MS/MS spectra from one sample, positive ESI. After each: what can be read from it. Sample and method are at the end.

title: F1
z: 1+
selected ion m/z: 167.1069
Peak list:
69.071 100 <C5H9+>
70.074 11
79.055 30 <C6H7+>
81.071 10 <C6H9+>
84.960 9
93.070 13 <C7H9+>
95.086 8 <C7H11+>
99.045 11 <C5H7O2+>
103.055 19 <C8H7+>
107.050 37 <C7H7O+>
107.086 11 <C8H11+>
108.045 10
109.065 8 <C7H9O+>
121.065 16 <C8H9O+>
121.076 8
121.102 18 <C9H13+>
122.060 9
123.045 16 <C7H7O2+>
123.081 11 <C8H11O+>
126.055 21
127.040 8
135.045 16
145.065 17
149.071 9
149.097 10 <C10H13O+>
150.055 12
155.061 12
167.106 21 <precursor>
Annotation: Ion formula C10H15O2+; adduct and structure open. Estimated probability 1.00. RT = 9.2 min

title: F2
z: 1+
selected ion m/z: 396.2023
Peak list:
56.050 1
69.034 1
84.082 100 <C5H10N+>
85.029 2
85.085 6
97.029 1
124.076 2
142.087 1
144.102 15 <C7H14NO2+>
145.106 1
270.135 2
288.145 5 <C13H22NO6+>
396.203 46 <precursor>
Annotation: Tentative composition C20H30NO7+. Estimated probability 0.72. RT = 9.1 min

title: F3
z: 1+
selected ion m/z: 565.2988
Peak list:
70.066 3
72.082 13 <C4H10N+>
86.097 3
91.055 3
107.050 4
119.050 3
127.051 15 <C5H7N2O2+>
136.076 100 <C8H10NO+>
137.080 8
155.046 11 <C6H7N2O3+>
172.072 27 <C6H10N3O3+>
231.170 2
233.091 4
235.145 6 <C13H19N2O2+>
263.140 2
271.098 3
272.101 5 <C9H14N5O5+>
290.114 6 <C14H16N3O4+>
307.140 3
335.136 29 <C15H19N4O5+>
336.140 7
389.182 3
394.234 3
406.209 5
433.149 2
434.153 3
434.205 30 <C20H28N5O6+>
435.208 9
Annotation: Ion C26H41N6O8+, likely [M+H]+ of C26H40N6O8; structure open. Estimated probability 1.00. RT = 9.2 min

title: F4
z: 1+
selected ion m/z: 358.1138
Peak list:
67.055 8 <C5H7+>
81.070 9 <C6H9+>
86.097 7
87.045 7 <C4H7O2+>
89.024 12 <C3H5O3+>
91.055 100 <C7H7+>
105.070 21 <C8H9+>
107.050 37 <C7H7O+>
119.086 9 <C9H11+>
121.029 8 <C7H5O2+>
121.065 12 <C8H9O+>
133.065 9 <C9H9O+>
137.060 77 <C8H9O2+>
143.050 7 <C10H7O+>
151.075 13 <C9H11O2+>
161.060 32 <C10H9O2+>
163.076 8 <C10H11O2+>
171.045 46 <C11H7O2+>
175.076 9 <C11H11O2+>
179.070 43 <C10H11O3+>
217.087 8 <C13H13O3+>
247.076 8
277.107 9
279.101 9
305.066 7
323.077 30 <C15H15O8+>
340.212 8
341.141 11
Annotation: Ion C15H20NO9+, likely [M+NH4]+ of C15H16O9; structure open. Estimated probability 0.92. RT = 9.1 min

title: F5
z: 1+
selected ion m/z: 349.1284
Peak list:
69.034 3
81.034 3
81.071 3
85.029 11 <C4H5O2+>
86.097 16
99.045 3
107.050 9 <C7H7O+>
127.039 7 <C6H7O3+>
135.117 9 <C10H15+>
137.060 13 <C8H9O2+>
151.039 100 <C8H7O3+>
151.076 4
152.043 8
153.128 9 <C10H17O+>
166.086 3
167.070 3
179.071 35 <C10H11O3+>
185.129 3
207.066 81 <C11H11O4+>
208.069 8
209.048 3
239.023 9
299.045 6
303.125 12 <C17H19O5+>
309.029 7
331.120 18 <C18H19O6+>
332.120 3
349.125 10
Annotation: Ion C18H21O7+; neutral C18H20O7, RDBE 9; structure open. RT = 9.3 min

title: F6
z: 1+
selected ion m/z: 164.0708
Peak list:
67.055 3
79.055 5 <C6H7+>
81.071 5 <C6H9+>
83.050 2
91.055 21 <C7H7+>
93.070 7 <C7H9+>
95.050 2
95.086 3
105.071 14 <C8H9+>
107.086 6
108.081 2
109.065 3
119.086 33
122.060 5 <C7H8NO+>
123.081 6
124.040 2
132.053 3
133.029 2
136.076 100 <C8H10NO+>
137.061 2
137.080 11
137.096 11
140.071 2
146.060 2
147.044 2
147.081 23
147.117 6
164.071 38 <precursor>
Annotation: Ion formula C9H10NO2+; adduct and structure open. Estimated probability 0.98. RT = 9.1 min.
Structure candidates for C9H11NO3 [M+H-H2O]+, most likely first: Tyrosine, NC(Cc1ccc(O)cc1)C(=O)O, p=0.15; 2-(2-imino-6-oxocyclohexylidene)propanoic acid, CC(C(=O)O)=C1C(=N)CCCC1=O, p=0.05; CC(=O)c1c(CO)cnc(C)c1O, p=0.04; 3-Hydroxyphenylalanine, NC(Cc1cccc(O)c1)C(=O)O, p=0.03; other, p=0.73

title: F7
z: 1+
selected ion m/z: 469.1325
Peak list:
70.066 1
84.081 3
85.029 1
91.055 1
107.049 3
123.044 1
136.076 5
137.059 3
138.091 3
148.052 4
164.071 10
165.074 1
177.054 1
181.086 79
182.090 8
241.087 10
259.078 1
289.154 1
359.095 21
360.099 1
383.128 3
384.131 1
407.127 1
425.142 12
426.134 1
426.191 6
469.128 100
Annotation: Not annotated. RT = 9.2 min

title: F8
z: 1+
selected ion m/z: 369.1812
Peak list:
69.034 24 <C4H5O+>
70.066 7 <C4H8N+>
81.034 4
85.029 35 <C4H5O2+>
87.008 4 <C3H3O3+>
91.055 100 <C7H7+>
92.058 11
97.029 18 <C5H5O2+>
107.050 10 <C7H7O+>
116.071 6 <C5H10NO2+>
117.070 11 <C9H9+>
120.081 5 <C8H10N+>
127.039 24 <C6H7O3+>
145.050 6 <C6H9O4+>
145.065 22 <C10H9O+>
146.069 3
161.060 21 <C10H9O2+>
162.064 3
171.044 17 <C11H7O2+>
172.048 3
179.071 48 <C10H11O3+>
180.074 8
189.055 15 <C11H9O3+>
190.058 3
207.066 10 <C11H11O4+>
263.140 10 <C14H19N2O3+>
333.098 3
369.186 4 <precursor>
Annotation: Ion C21H25N2O4+, likely [M+H]+ of C21H24N2O4; structure open. Likely class: Carboxylic acids and derivatives. Estimated probability 0.95. RT = 9.3 min

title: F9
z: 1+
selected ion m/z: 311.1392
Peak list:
107.050 60 <C7H7O+>
108.053 5
118.066 2
130.066 100 <C9H8N+>
131.069 11
132.081 1
144.081 6 <C10H10N+>
146.060 19 <C9H8NO+>
147.064 2
154.066 2
158.061 3
159.092 2
170.060 1
188.071 38 <C11H10NO2+>
189.074 5
200.071 5 <C12H10NO2+>
205.098 19 <C11H13N2O2+>
206.097 9 <C15H12N+>
207.100 2
220.077 1
222.092 3
234.092 26 <C16H12NO+>
235.096 7
236.107 2
248.107 4
294.113 58 <C18H16NO3+>
295.116 15
311.141 12 <precursor>
Annotation: Ion formula C18H19N2O3+; adduct and structure open. Estimated probability 1.00. RT = 9.3 min

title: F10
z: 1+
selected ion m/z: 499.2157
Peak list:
70.066 1
84.081 1
86.097 1
203.054 1
245.064 2 <C8H14NaO7+>
251.162 2 <C13H24NaO3+>
271.045 1
279.158 1
289.054 8 <C9H14NaO9+>
290.058 1
395.205 1
413.216 11 <C19H34NaO8+>
414.219 2
437.215 1
455.227 30 <C21H36NaO9+>
456.230 8
499.217 100 <precursor>
Annotation: Ion C22H36NaO11+, likely [M+Na]+ of C22H36O11; structure open. Estimated probability 0.95. RT = 9.6 min

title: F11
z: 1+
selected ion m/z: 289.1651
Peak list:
81.071 41 <C6H9+>
83.050 18 <C5H7O+>
93.071 54 <C7H9+>
95.086 48 <C7H11+>
97.065 34 <C6H9O+>
99.045 27 <C5H7O2+>
105.070 31 <C8H9+>
107.086 30 <C8H11+>
109.065 34 <C7H9O+>
111.081 29 <C7H11O+>
121.065 90 <C8H9O+>
125.060 19 <C7H9O2+>
133.102 23 <C10H13+>
139.076 28 <C8H11O2+>
147.117 55 <C11H15+>
159.066 18 <C7H11O4+>
165.128 23 <C11H17O+>
169.123 30 <C10H17O2+>
175.112 39 <C12H15O+>
189.128 28 <C13H17O+>
193.123 45 <C12H17O2+>
199.112 30 <C14H15O+>
207.138 19 <C13H19O2+>
211.133 38 <C12H19O3+>
217.123 95 <C14H17O2+>
235.133 100 <C14H19O3+>
236.137 19
253.144 82 <C14H21O4+>
Annotation: Ion formula C14H25O6+; adduct and structure open. Estimated probability 1.00. RT = 9.5 min

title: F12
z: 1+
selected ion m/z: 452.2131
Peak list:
67.055 8 <C5H7+>
69.034 7 <C4H5O+>
71.050 15 <C4H7O+>
72.081 12
81.071 23 <C6H9+>
84.082 8
85.029 17 <C4H5O2+>
93.071 21 <C7H9+>
95.086 15 <C7H11+>
97.029 6 <C5H5O2+>
99.045 13 <C5H7O2+>
105.019 11 <C3H5O4+>
105.070 7 <C8H9+>
107.050 17 <C7H7O+>
107.086 43 <C8H11+>
109.102 12 <C8H13+>
123.117 22 <C9H15+>
127.040 19 <C6H7O3+>
133.101 24 <C10H13+>
137.060 28 <C8H9O2+>
151.112 50 <C10H15O+>
169.123 100 <C10H17O2+>
170.126 7
209.082 6 <C11H13O4+>
255.160 25 <C14H23O4+>
273.170 15
409.128 12
417.174 22
Annotation: Ion C19H34NO11+, likely [M+NH4]+ of C19H30O11; structure open. Estimated probability 0.97. RT = 9.3 min

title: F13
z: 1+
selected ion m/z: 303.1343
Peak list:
67.055 14 <C5H7+>
81.071 12 <C6H9+>
94.066 13 <C6H8N+>
107.050 63 <C7H7O+>
122.061 100 <C7H8NO+>
130.066 36 <C9H8N+>
133.102 7 <C10H13+>
136.076 55 <C8H10NO+>
137.060 18 <C8H9O2+>
138.092 35 <C8H12NO+>
146.060 12 <C9H8NO+>
150.055 25 <C8H8NO2+>
159.093 10 <C10H11N2+>
170.060 17 <C11H8NO+>
188.071 22 <C11H10NO2+>
212.108 25 <C14H14NO+>
216.102 7 <C13H14NO2+>
229.134 13 <C14H17N2O+>
243.113 15 <C14H15N2O2+>
257.091 7
257.129 89 <C15H17N2O2+>
258.135 22
275.103 16 <C14H15N2O4+>
285.087 15
285.124 41 <C16H17N2O3+>
285.160 13
286.129 12
303.137 40 <precursor>
Annotation: Ion C16H19N2O4+, likely [M+H]+ of C16H18N2O4; structure open. Estimated probability 0.76. RT = 9.4 min

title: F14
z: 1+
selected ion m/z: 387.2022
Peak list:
69.034 9 <C4H5O+>
81.034 7 <C5H5O+>
85.029 31 <C4H5O2+>
87.045 5 <C4H7O2+>
89.061 11 <C4H9O2+>
97.029 13 <C5H5O2+>
105.070 5 <C8H9+>
107.050 21 <C7H7O+>
109.029 7 <C6H5O2+>
121.065 7 <C8H9O+>
123.081 21 <C8H11O+>
125.060 7 <C7H9O2+>
127.039 13 <C6H7O3+>
137.060 8 <C8H9O2+>
145.051 9 <C6H9O4+>
151.076 48 <C9H11O2+>
152.079 3
163.112 22 <C11H15O+>
164.115 5
167.071 10 <C9H11O3+>
181.123 14 <C11H17O2+>
189.128 8 <C13H17O+>
191.071 33 <C11H11O3+>
207.139 21 <C13H19O2+>
209.081 11 <C11H13O4+>
225.148 6
371.228 7
387.202 100 <precursor>
Annotation: Ion C19H31O8+, likely [M+H]+ of C19H30O8; structure open. Estimated probability 0.95. RT = 9.1 min

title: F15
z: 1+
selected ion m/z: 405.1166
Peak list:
58.066 10
59.074 3
60.082 6
81.070 3 <C6H9+>
84.081 3
85.029 6 <C4H5O2+>
91.055 3 <C7H7+>
93.071 3 <C7H9+>
102.092 9
105.070 3 <C8H9+>
107.050 13 <C7H7O+>
114.092 6
121.065 10 <C8H9O+>
125.096 3 <C8H13O+>
137.060 8 <C8H9O2+>
144.138 7
149.060 7 <C9H9O2+>
167.071 8 <C9H11O3+>
178.100 11 <C11H14O2+•>
181.050 3 <C9H9O4+>
181.087 31 <C10H13O3+>
209.081 15 <C11H13O4+>
209.117 20 <C12H17O3+>
227.128 54 <C12H19O4+>
236.150 34
290.161 8
388.233 14
405.116 100 <precursor>
Annotation: Ion C15H26KO10+, likely [M+K]+ of C15H26O10; structure open. Likely class: Organooxygen compounds. This ion alone may not settle the call. Estimated probability 0.91. RT = 9.5 min

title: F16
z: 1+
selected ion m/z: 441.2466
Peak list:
70.066 1
86.097 1
203.053 25 <C6H12NaO6+>
204.057 2
215.139 1
261.183 2 <C15H26NaO2+>
441.248 100 <precursor>
Annotation: Ion C21H38NaO8+, likely [M+Na]+ of C21H38O8; structure open. Estimated probability 0.96. RT = 9.6 min

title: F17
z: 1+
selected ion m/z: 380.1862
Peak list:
81.071 2
91.055 3
95.086 2
107.050 100 <C7H7O+>
108.053 9
108.081 11 <C7H10N+>
137.060 1
168.102 25 <C9H14NO2+>
169.106 2
179.071 4
180.074 2
181.050 10 <C9H9O4+>
182.053 7
183.138 4 <C11H19O2+>
207.066 8 <C11H11O4+>
208.069 9
271.061 2
274.144 32 <C16H20NO3+>
275.148 7
334.138 4
349.048 2
362.129 1
363.182 1
380.185 21 <precursor>
Annotation: Ion formula C23H26NO4+; adduct and structure open. Estimated probability 0.94. RT = 9.4 min

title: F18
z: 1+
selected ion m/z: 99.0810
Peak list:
53.003 1
53.039 3
55.019 3
55.055 28 <C4H7+>
56.050 5
57.034 3
57.071 1
58.030 1
59.050 1
67.042 4
69.034 12 <C4H5O+>
69.071 1
70.066 2
71.050 9 <C4H7O+>
71.069 1
72.045 24
72.082 4
79.055 4
80.050 1
81.034 1
81.071 18 <C6H9+>
82.030 4
82.066 22
83.014 1
83.050 100 <C5H7O+>
83.086 24
99.081 16 <precursor>
Annotation: Ion C6H11O+, likely [M+H]+ of C6H10O; structure open. Estimated probability 0.94. RT = 9.6 min

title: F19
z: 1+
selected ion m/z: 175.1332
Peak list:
55.055 20 <C4H7+>
59.050 19 <C3H7O+>
67.055 17 <C5H7+>
69.071 100 <C5H9+>
74.061 20
79.055 20 <C6H7+>
80.050 16
81.034 17 <C5H5O+>
81.071 39 <C6H9+>
91.055 24 <C7H7+>
93.070 41 <C7H9+>
95.086 31 <C7H11+>
97.066 20 <C6H9O+>
97.102 31 <C7H13+>
98.985 17
100.040 14
105.070 24 <C8H9+>
111.117 14 <C8H15+>
118.066 15
119.086 40
121.102 34 <C9H13+>
130.066 30
133.102 38
139.112 39 <C9H15O+>
147.118 11
148.076 23
158.061 17
158.082 35
Annotation: Ion C9H19O3+, likely [M+H]+ of C9H18O3; structure open. Estimated probability 0.93. RT = 9.4 min

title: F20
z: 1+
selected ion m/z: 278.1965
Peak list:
55.055 8 <C4H7+>
57.071 10 <C4H9+>
67.055 9 <C5H7+>
69.034 3
70.066 15
79.055 6 <C6H7+>
81.070 5 <C6H9+>
83.086 14 <C6H11+>
86.097 5
91.055 3
93.070 7 <C7H9+>
95.086 7 <C7H11+>
97.102 40 <C7H13+>
107.086 9 <C8H11+>
120.081 3
125.097 31 <C8H13O+>
131.050 14 <C9H7O+>
132.053 20
136.076 6
149.024 82
154.086 6
171.102 10
189.113 100 <C9H17O4+>
190.116 14
207.138 8 <C13H19O2+>
233.072 6
261.066 22
261.124 3
Annotation: Ion C13H28NO5+, likely [M+NH4]+ of C13H24O5; structure open. Estimated probability 0.95. RT = 9.3 min.
Structure candidates for C13H24O5 [M+NH4]+, most likely first: 9-(4-hydroxybutoxy)-9-oxononanoic acid, O=C(O)CCCCCCCC(=O)OCCCCO, p=0.17; 9-(2-hydroxybutoxy)-9-oxononanoic acid, CCC(O)COC(=O)CCCCCCCC(=O)O, p=0.12; other, p=0.71

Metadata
Organism: Cyrtopodium glutiniferum
Mass spectrometer: Q Exactive Plus
Preparation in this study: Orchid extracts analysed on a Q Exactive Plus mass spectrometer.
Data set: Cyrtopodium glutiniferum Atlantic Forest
